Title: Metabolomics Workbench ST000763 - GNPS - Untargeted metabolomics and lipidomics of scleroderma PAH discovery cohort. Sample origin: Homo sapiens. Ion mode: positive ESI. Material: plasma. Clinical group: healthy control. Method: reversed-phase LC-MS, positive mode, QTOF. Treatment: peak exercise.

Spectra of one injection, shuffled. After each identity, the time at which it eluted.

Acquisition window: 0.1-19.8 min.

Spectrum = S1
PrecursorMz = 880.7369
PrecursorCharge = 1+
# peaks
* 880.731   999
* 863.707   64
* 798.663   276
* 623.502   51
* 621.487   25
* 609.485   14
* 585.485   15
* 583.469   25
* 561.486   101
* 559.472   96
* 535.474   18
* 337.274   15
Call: Precursor ion composition C56H98NO6+; no structure assigned. Observed at 9.8 min.
Peak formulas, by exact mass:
  337.274: C21H37O3+
  535.474: C34H63O4+
  559.472: C36H63O4+
  561.486: C36H65O4+
  583.469: C38H63O4+
  585.485: C38H65O4+
  609.485: C40H65O4+
  621.487: C41H65O4+
  623.502: C41H67O4+
  798.663: C50H88NO6+ loss of C6H10
  863.707: C56H95O6+ loss of NH3
  880.731: C56H98NO6+ precursor

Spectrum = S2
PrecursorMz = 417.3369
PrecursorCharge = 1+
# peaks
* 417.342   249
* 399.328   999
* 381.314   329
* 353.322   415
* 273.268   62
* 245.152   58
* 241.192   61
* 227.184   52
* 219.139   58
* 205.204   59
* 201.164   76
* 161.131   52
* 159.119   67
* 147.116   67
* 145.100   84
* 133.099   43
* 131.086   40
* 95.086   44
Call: C27H45O3+; most likely C27H44O3 as [M+H]+. No structure assigned. Likely class: Steroids and steroid derivatives. (p = 0.78). Observed at 3.2 min.
Peak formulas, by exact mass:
  95.086: C7H11+
  131.086: C10H11+
  147.116: C11H15+
  201.164: C15H21+
  219.139: C14H19O2+
  353.322: C26H41+ loss of CH2O2 + H2O
  381.314: C27H41O+ loss of 2 H2O
  399.328: C27H43O2+ loss of H2O
Ranked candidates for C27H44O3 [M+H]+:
  DHCEO, CC(C)CCCC(C)C1CCC2C3=CC(=O)C4(O)CC(O)CCC4(C)C3CCC21C 0.06
  CC(C)CCCC(C)C1CCC2C3CC(=O)C4CC(=O)C(O)CC4(C)C3CCC12C 0.06
  CC(C)CCCC(C)C1CCC2C3C(=O)C(=O)C4CC(O)CCC4(C)C3CCC12C 0.06
  2,22,25-trideoxyecdysone, CC(C)CCCC(C)C1CCC2(O)C3=CC(=O)C4CC(O)CCC4(C)C3CCC12C 0.05
  something else 0.77

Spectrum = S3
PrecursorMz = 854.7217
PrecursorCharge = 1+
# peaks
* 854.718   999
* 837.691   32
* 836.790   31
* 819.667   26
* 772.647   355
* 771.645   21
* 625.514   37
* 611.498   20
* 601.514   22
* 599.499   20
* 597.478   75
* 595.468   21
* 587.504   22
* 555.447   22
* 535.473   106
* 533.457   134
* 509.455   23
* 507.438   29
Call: The ion is C54H96NO6+. Likely class: Glycerolipids. (p = 0.95). Observed at 9.8 min.
Peak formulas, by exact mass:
  507.438: C32H59O4+
  509.455: C32H61O4+
  533.457: C34H61O4+
  535.473: C34H63O4+
  587.504: C38H67O4+
  597.478: C38H63NO4+•
  771.645: C49H87O6+ loss of C5H9N
  772.647: C48H86NO6+ loss of C6H10
  837.691: C54H93O6+ loss of NH3
  854.718: C54H96NO6+ precursor

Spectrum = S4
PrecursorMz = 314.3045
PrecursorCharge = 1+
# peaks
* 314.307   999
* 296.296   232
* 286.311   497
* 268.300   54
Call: C19H40NO2+; most likely C19H39NO2 as [M+H]+. No structure assigned. (p = 0.82). Observed at 2.9 min.
Peak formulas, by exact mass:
  268.300: C18H38N+ loss of CH2O2
  286.311: C18H40NO+ loss of CO
  296.296: C19H38NO+ loss of H2O
  314.307: C19H40NO2+ precursor

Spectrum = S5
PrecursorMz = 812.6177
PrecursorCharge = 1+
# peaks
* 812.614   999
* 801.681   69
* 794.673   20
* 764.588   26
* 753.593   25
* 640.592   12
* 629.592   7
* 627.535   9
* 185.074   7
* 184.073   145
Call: [M+H]+ of PC 38:3, C46H86NO8P. (p = 0.94). Observed at 7.9 min.
Peak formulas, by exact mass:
  184.073: C5H15NO4P+
  627.535: C41H71O4+
  812.614: C46H87NO8P+ precursor

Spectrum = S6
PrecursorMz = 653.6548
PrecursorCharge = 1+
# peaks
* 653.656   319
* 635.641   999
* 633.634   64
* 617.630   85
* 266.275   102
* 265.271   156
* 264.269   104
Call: Formula C41H84N2O3 ([M+H]+), rings plus double bonds: 1. No structure assigned. Observed at 8.9 min.
Peak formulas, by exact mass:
  264.269: C18H34N+
  617.630: C41H81N2O+ loss of 2 H2O
  635.641: C41H83N2O2+ loss of H2O
  653.656: C41H85N2O3+ precursor

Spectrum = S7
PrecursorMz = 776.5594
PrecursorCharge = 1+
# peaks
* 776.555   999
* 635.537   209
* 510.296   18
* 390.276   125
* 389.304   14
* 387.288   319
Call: C45H79NO7P+; most likely C45H78NO7P as [M+H]+. No structure assigned. Likely class: Glycerophospholipids. (p = 0.99). Observed at 6.7 min.
Peak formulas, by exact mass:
  387.288: C25H39O3+
  389.304: C25H41O3+
  390.276: C20H41NO4P+
  510.296: C27H45NO6P+
  776.555: C45H79NO7P+ precursor

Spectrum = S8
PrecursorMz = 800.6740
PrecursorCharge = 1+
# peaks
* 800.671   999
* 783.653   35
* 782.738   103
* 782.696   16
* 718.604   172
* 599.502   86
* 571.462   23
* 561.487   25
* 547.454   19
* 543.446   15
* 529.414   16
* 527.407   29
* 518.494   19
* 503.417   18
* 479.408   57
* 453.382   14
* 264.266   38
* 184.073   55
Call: triacylglycerol; TG 47:5; C50H86O6; [M+NH4]+. Only the total of carbons and double bonds is known. Observed at 9.4 min.
Peak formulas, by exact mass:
  479.408: C30H55O4+
  518.494: C34H64NO2+
  527.407: C34H55O4+
  561.487: C36H65O4+
  571.462: C36H61NO4+•
  599.502: C39H67O4+
  783.653: C50H87O6+ loss of NH3
  800.671: C50H90NO6+ precursor

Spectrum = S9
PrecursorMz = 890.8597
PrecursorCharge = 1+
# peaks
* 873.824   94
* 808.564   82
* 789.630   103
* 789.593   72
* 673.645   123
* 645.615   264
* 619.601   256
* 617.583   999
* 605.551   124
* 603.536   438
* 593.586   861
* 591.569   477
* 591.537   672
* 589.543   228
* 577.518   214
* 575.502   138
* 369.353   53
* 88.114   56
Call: The ion is C57H112NO5+. Likely class: Glycerolipids. (p = 0.99). Observed at 11.2 min.
Peak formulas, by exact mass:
  369.353: C27H45+
  577.518: C37H69O4+
  589.543: C38H71NO3+•
  591.537: C38H71O4+
  591.569: C39H75O3+
  593.586: C39H77O3+
  605.551: C39H73O4+
  617.583: C41H77O3+
  619.601: C41H79O3+
  645.615: C43H81O3+
  873.824: C57H109O5+ loss of NH3

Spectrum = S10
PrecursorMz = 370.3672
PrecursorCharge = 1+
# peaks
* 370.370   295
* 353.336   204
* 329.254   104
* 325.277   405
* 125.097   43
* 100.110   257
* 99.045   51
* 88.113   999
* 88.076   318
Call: The ion is C23H48NO2+. (p = 0.99). Observed at 3.0 min.
Peak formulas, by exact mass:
  88.076: C4H10NO+
  88.113: C5H14N+
  99.045: C5H7O2+
  125.097: C8H13O+
  370.370: C23H48NO2+ precursor

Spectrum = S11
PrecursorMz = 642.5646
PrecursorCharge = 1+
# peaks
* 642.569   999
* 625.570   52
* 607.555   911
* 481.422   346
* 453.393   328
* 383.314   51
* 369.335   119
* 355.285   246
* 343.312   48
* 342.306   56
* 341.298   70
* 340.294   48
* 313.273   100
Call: The ion is C38H76NO6+. Likely class: Glycerolipids. (p = 0.93). Observed at 8.5 min.
Peak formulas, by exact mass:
  313.273: C19H37O3+
  355.285: C21H39O4+
  369.335: C23H45O3+
  383.314: C23H43O4+
  453.393: C28H53O4+
  642.569: C38H76NO6+ precursor

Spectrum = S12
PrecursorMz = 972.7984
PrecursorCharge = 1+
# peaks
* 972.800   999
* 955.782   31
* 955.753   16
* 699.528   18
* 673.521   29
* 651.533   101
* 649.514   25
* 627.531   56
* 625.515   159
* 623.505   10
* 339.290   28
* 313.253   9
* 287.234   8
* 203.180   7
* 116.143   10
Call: triacylglycerol; TG 60:10; C63H102O6; [M+NH4]+. Observed at 10.2 min.
Peak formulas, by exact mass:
  116.143: C7H18N+
  203.180: C15H23+
  313.253: C22H33O+
  339.290: C21H39O3+
  623.505: C41H67O4+
  627.531: C41H71O4+
  651.533: C43H71O4+
  673.521: C45H69O4+
  972.800: C63H106NO6+ precursor

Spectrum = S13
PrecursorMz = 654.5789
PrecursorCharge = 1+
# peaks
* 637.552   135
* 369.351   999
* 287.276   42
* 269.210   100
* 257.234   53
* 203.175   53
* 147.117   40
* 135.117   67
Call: C43H76NO3+; most likely C43H72O3 as [M+NH4]+. No structure assigned. Likely class: Steroids and steroid derivatives. (p = 0.96). Observed at 9.2 min.
Peak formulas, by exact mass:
  135.117: C10H15+
  147.117: C11H15+
  269.210: C16H29O3+
  369.351: C27H45+
  637.552: C43H73O3+ loss of NH3

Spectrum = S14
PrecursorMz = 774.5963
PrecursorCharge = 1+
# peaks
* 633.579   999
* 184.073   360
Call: The ion is C43H85NO8P+. Likely class: Glycerophospholipids. (p = 1.00). Observed at 7.9 min.
Peak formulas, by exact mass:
  184.073: C5H15NO4P+
  633.579: C41H77O4+

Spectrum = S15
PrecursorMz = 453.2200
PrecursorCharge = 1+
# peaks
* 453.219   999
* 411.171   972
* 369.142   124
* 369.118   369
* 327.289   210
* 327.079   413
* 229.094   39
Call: C27H34O4P+; most likely C27H33O4P as [M+H]+. No structure assigned. (p = 0.94). Observed at 3.3 min.
Peak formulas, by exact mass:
  327.079: C18H16O4P+
  411.171: C24H28O4P+ loss of C3H6
  453.219: C27H34O4P+ precursor
Ranked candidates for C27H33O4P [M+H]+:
  Tris(4-isopropylphenyl) phosphate, CC(C)c1ccc(OP(=O)(Oc2ccc(C(C)C)cc2)Oc2ccc(C(C)C)cc2)cc1 0.11
  Tris(2-isopropylphenyl) phosphate, CC(C)c1ccccc1OP(=O)(Oc1ccccc1C(C)C)Oc1ccccc1C(C)C 0.06
  something else 0.83
